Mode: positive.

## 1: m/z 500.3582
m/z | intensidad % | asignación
59.0498 | 6 | C3H7O+
81.0704 | 4 | 
93.0705 | 5 | C7H9+
95.0860 | 3 | 
113.0969 | 4 | 
131.0714 | 5 | C6H11O3+
131.0854 | 3 | 
145.1015 | 6 | C11H13+
157.1014 | 6 | C12H13+
159.1174 | 5 | C12H15+
169.1025 | 3 | 
211.1486 | 4 | C16H19+
225.1648 | 3 | 
365.2867 | 17 | 
383.2944 | 3 | 
411.2896 | 100 | C27H39O3+
412.2943 | 12 | 
429.3007 | 60 | C27H41O4+
430.3052 | 9 | 
-> C27H50NO7+; most likely C27H46O7 as [M+NH4]+. No structure assigned. Likely class: Steroids and steroid derivatives. Confidence 0.95. Elutes at 4.3 min.
Ranked candidates for C27H46O7 [M+NH4]+: CC(CCC(O)C(C)C(=O)O)C1CCC2C3C(O)CC4CC(O)CC(O)C4(C)C3CC(O)C12C 8% | CC(CCC(O)C(C)C(=O)O)C1CCC2C3C(O)C(O)C4CC(O)CCC4(C)C3CC(O)C12C 5% | none of these 87%

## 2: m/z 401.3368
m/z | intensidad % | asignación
72.0812 | 44 | C4H10N+
81.0702 | 19 | C6H9+
83.0857 | 5 | C6H11+
95.0860 | 18 | C7H11+
109.1013 | 8 | C8H13+
114.0923 | 6 | C6H12NO+
121.1007 | 7 | C9H13+
131.1178 | 10 | C6H15N2O+
177.0917 | 5 | C11H13O2+
216.2716 | 6 | 
228.9266 | 6 | 
366.3017 | 11 | C22H40NO3+
383.3279 | 11 | C22H43N2O3+
401.3373 | 100 | C22H45N2O4+ precursor
-> Tentative composition C22H45N2O4+. Confidence 0.70. Elutes at 4.2 min.

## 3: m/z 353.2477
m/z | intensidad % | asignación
55.0549 | 2 | C4H7+
81.0704 | 7 | C6H9+
83.0858 | 6 | C6H11+
93.0698 | 5 | C7H9+
95.0859 | 8 | C7H11+
105.0701 | 3 | C8H9+
107.0858 | 5 | C8H11+
119.0857 | 3 | C9H11+
129.0702 | 12 | C10H9+
131.0863 | 5 | C10H11+
143.0859 | 10 | C11H11+
145.1015 | 7 | C11H13+
155.0863 | 3 | C12H11+
157.1017 | 7 | C12H13+
159.1172 | 6 | C12H15+
161.1337 | 4 | C12H17+
169.1021 | 7 | C13H13+
170.1090 | 3 | 
171.1172 | 6 | C13H15+
173.1332 | 5 | C13H17+
183.1175 | 3 | C14H15+
185.1330 | 3 | C14H17+
197.1328 | 12 | C15H17+
209.1331 | 5 | C16H17+
211.1485 | 39 | C16H19+
223.1493 | 3 | C17H19+
252.1868 | 10 | C19H24+•
253.1589 | 17 | C18H21O+
253.1954 | 7 | C19H25+
271.1695 | 12 | C18H23O2+
285.1861 | 5 | C19H25O2+
297.1863 | 7 | C20H25O2+
317.2277 | 8 | C24H29+
335.2370 | 28 | C24H31O+
336.2412 | 3 | 
353.2491 | 100 | C24H33O2+ precursor
-> Ion formula C24H33O2+; adduct and structure open. Likely class: Steroids and steroid derivatives. Possibly formed in the source. Confidence 0.94. Elutes at 4.1 min.

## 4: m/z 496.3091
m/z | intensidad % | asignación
95.0856 | 13 | C7H11+
98.0602 | 98 | C5H8NO+
107.0854 | 5 | C8H11+
108.0479 | 33 | C3H10NOS+
109.1016 | 3 | 
124.0428 | 8 | C3H10NO2S+
126.0914 | 9 | C7H12NO+
145.1013 | 3 | 
147.1171 | 3 | 
159.1170 | 4 | 
173.1320 | 3 | 
199.1483 | 5 | C15H19+
209.1332 | 8 | C16H17+
211.1490 | 3 | 
223.1496 | 4 | 
269.1909 | 3 | 
307.2417 | 15 | 
317.2278 | 7 | C24H29+
325.2527 | 9 | C23H33O+
335.2385 | 15 | C24H31O+
353.2484 | 11 | C24H33O2+
378.2775 | 3 | 
396.2897 | 18 | C26H38NO2+
414.3010 | 37 | C26H40NO3+
415.3023 | 4 | 
432.3117 | 100 | C26H42NO4+
433.3155 | 12 | 
442.2755 | 4 | 
460.2884 | 12 | C27H42NO3S+
478.2971 | 25 | 
496.3113 | 37 | C27H46NO5S+ precursor
-> Ion formula C27H46NO5S+; adduct and structure open. Likely class: Steroids and steroid derivatives. Confidence 0.97. Elutes at 4.0 min.

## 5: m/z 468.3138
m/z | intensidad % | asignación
81.0702 | 13 | C6H9+
84.0809 | 6 | 
95.0855 | 11 | C7H11+
107.0860 | 7 | C8H11+
109.1012 | 11 | C8H13+
131.0854 | 10 | C10H11+
133.1008 | 10 | C10H13+
135.1169 | 7 | C10H15+
137.0970 | 7 | C9H13O+
145.1008 | 8 | C11H13+
147.1172 | 8 | C11H15+
159.1174 | 22 | C12H15+
168.9386 | 6 | 
173.1324 | 8 | C13H17+
175.1463 | 6 | 
199.1490 | 6 | C15H19+
213.1644 | 9 | C16H21+
255.2095 | 8 | 
319.2440 | 12 | C24H31+
337.2534 | 39 | C24H33O+
355.2642 | 100 | C24H35O2+
373.2753 | 22 | C24H37O3+
451.2879 | 26 | C26H43O4S+
468.3163 | 8 | C26H46NO4S+ precursor
-> Ion formula C26H46NO4S+; adduct and structure open. Likely class: Steroids and steroid derivatives. Confidence 0.98. Elutes at 4.1 min.

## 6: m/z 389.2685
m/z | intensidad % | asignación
81.0701 | 19 | C6H9+
93.0699 | 6 | C7H9+
95.0857 | 44 | C7H11+
99.0441 | 9 | C5H7O2+
101.0599 | 6 | C5H9O2+
105.0699 | 7 | C8H9+
107.0858 | 7 | C8H11+
119.0854 | 7 | C9H11+
121.1012 | 15 | C9H13+
123.0805 | 5 | C8H11O+
133.1012 | 7 | C10H13+
145.1013 | 16 | C11H13+
147.1171 | 7 | C11H15+
157.1009 | 7 | C12H13+
159.1171 | 15 | C12H15+
171.1167 | 8 | C13H15+
173.1331 | 6 | C13H17+
175.1117 | 6 | C12H15O+
197.1331 | 8 | C15H17+
199.1477 | 6 | C15H19+
201.1639 | 6 | C15H21+
211.1486 | 9 | C16H19+
213.1628 | 6 | 
229.1582 | 5 | C16H21O+
241.1593 | 5 | C17H21O+
252.1868 | 16 | C19H24+•
253.1954 | 9 | C19H25+
270.1982 | 15 | C19H26O+•
317.2234 | 5 | 
335.2372 | 32 | C24H31O+
352.2351 | 6 | 
353.2478 | 100 | C24H33O2+
354.2498 | 7 | 
371.2587 | 57 | C24H35O3+
372.2625 | 9 | 
389.2710 | 18 | C24H37O4+ precursor
-> Ion formula C24H37O4+; adduct and structure open. Likely class: Steroids and steroid derivatives. Confidence 1.00. Elutes at 4.1 min.

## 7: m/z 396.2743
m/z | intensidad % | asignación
51.0451 | 5 | 
60.0488 | 6 | 
79.0172 | 7 | C5H3O+
93.0697 | 9 | C7H9+
107.0862 | 7 | C8H11+
109.1013 | 8 | C8H13+
145.1020 | 8 | C11H13+
147.1169 | 10 | C11H15+
171.1175 | 7 | C13H15+
175.1114 | 9 | C12H15O+
251.1792 | 7 | C19H23+
269.1901 | 32 | C19H25O+
297.2211 | 29 | C21H29O+
297.9460 | 8 | 
311.7395 | 8 | 
325.2173 | 31 | C22H29O2+
343.2292 | 27 | 
361.2388 | 100 | C22H33O4+
-> C22H38NO5+; most likely C22H34O5 as [M+NH4]+. No structure assigned. Likely class: Steroids and steroid derivatives. Confidence 0.94. Elutes at 4.3 min.

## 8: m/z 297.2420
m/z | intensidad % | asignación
67.0547 | 53 | C5H7+
69.0703 | 25 | C5H9+
79.0544 | 7 | C6H7+
81.0702 | 54 | C6H9+
83.0856 | 16 | C6H11+
84.9602 | 6 | 
85.0649 | 7 | C5H9O+
93.0701 | 25 | C7H9+
95.0857 | 69 | C7H11+
97.0647 | 9 | C6H9O+
97.1012 | 7 | C7H13+
105.0700 | 6 | C8H9+
107.0856 | 24 | C8H11+
109.1013 | 40 | C8H13+
119.0856 | 6 | C9H11+
121.1015 | 21 | C9H13+
123.1169 | 26 | C9H15+
135.1175 | 16 | C10H15+
137.1330 | 6 | C10H17+
145.1020 | 8 | C11H13+
149.1328 | 9 | C11H17+
151.1127 | 6 | C10H15O+
151.1490 | 6 | C11H19+
158.9276 | 10 | 
161.1327 | 16 | C12H17+
173.1326 | 9 | 
179.1429 | 7 | C12H19O+
186.9224 | 7 | 
204.9336 | 16 | 
232.9283 | 47 | 
243.2110 | 10 | C18H27+
250.9398 | 37 | 
261.2215 | 47 | C18H29O+
279.2325 | 100 | C18H31O2+
280.2343 | 6 | 
297.2432 | 7 | C18H33O3+ precursor
-> Ion formula C18H33O3+; adduct and structure open. Confidence 1.00. Elutes at 4.4 min.

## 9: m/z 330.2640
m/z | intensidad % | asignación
56.9508 | 4 | 
58.0657 | 15 | C3H8N+
62.9568 | 4 | 
104.0712 | 22 | C4H10NO2+
161.1332 | 5 | C12H17+
223.8736 | 5 | 
242.2053 | 5 | 
312.2528 | 40 | C18H34NO3+
330.2643 | 100 | C18H36NO4+ precursor
-> Ion formula C18H36NO4+; adduct and structure open. Likely class: Carboxylic acids and derivatives. Confidence 1.00. Elutes at 4.2 min.
Ranked candidates for C18H35NO4 [M+H]+: C[N+](C)(CCCCCCCCCCCCCC(=O)O)CC(=O)[O-] (in silico) 12% | none of these 88%

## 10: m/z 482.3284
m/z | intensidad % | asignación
75.0264 | 19 | C3H7S+
90.0373 | 6 | C3H8NS+
90.0551 | 13 | C3H8NO2+
92.0529 | 8 | C3H10NS+
95.0853 | 6 | C7H11+
108.0480 | 100 | C3H10NOS+
109.1016 | 7 | C8H13+
110.0269 | 7 | C2H8NO2S+
121.1020 | 6 | C9H13+
125.0961 | 7 | C8H13O+
157.9910 | 6 | C5H4NO3S+
159.1173 | 9 | C12H15+
161.1330 | 7 | C12H17+
283.7961 | 6 | 
339.2722 | 8 | C21H39OS+
382.3135 | 8 | C23H44NOS+
383.3979 | 6 | 
400.3202 | 22 | C26H42NO2+
418.3326 | 79 | C26H44NO3+
446.3114 | 7 | C27H44NO2S+
464.3217 | 13 | C27H46NO3S+
-> C27H48NO4S+; most likely C27H47NO4S as [M+H]+. No structure assigned. Likely class: Steroids and steroid derivatives. Confidence 0.95. Elutes at 4.2 min.
Ranked candidates for C27H47NO4S [M+H]+: CC(CCC(=O)NCCS(C)=O)C1CCC2C3C(O)CC4CC(O)CCC4(C)C3CCC12C 28% | CC(CCC(=O)NCCS(C)=O)C1CCC2C3CC(O)C4CC(O)CCC4(C)C3CCC12C (in silico) 5% | none of these 67%

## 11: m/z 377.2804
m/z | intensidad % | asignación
67.0546 | 7 | C5H7+
69.0703 | 8 | C5H9+
72.0812 | 70 | C4H10N+
79.0545 | 8 | C6H7+
81.0701 | 10 | C6H9+
93.0701 | 22 | C7H9+
95.0858 | 9 | C7H11+
105.0701 | 9 | C8H9+
107.0857 | 21 | C8H11+
109.1017 | 7 | C8H13+
121.1013 | 26 | C9H13+
145.1009 | 6 | C11H13+
147.0806 | 10 | C10H11O+
151.0758 | 6 | C9H11O2+
159.1170 | 7 | C12H15+
161.0967 | 6 | C11H13O+
175.0755 | 5 | C11H11O2+
197.0968 | 6 | C14H13O+
197.1330 | 6 | C15H17+
201.0916 | 8 | C13H13O2+
225.1647 | 10 | 
243.1748 | 18 | C17H23O+
253.1578 | 11 | 
271.1700 | 21 | 
288.1971 | 7 | C18H26NO2+
342.2419 | 38 | C22H32NO2+
359.2707 | 100 | C22H35N2O2+
360.2701 | 6 | 
377.2814 | 46 | C22H37N2O3+ precursor
-> C22H37N2O3+; most likely C22H36N2O3 as [M+H]+. No structure assigned. Confidence 0.93. Elutes at 4.3 min.

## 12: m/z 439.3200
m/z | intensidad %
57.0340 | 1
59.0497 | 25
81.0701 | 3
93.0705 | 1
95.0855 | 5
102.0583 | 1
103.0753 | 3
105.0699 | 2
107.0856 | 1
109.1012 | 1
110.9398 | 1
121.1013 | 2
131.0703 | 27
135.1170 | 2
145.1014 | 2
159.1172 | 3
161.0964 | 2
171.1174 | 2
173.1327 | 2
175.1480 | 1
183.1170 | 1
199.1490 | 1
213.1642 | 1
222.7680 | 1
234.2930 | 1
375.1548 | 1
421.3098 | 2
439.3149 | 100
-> No annotation. Elutes at 4.2 min.

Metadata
Sample origin: Rattus norvegicus
Acquired on: Q Exactive
Preparation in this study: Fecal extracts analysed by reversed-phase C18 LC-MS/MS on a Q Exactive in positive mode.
Material: feces
Treatment: prebiotic diet
Dataset: ONR Primary - Rat - fecal
Keywords: ONR, Stool, metabolomics, sleep, GNPS
Accession: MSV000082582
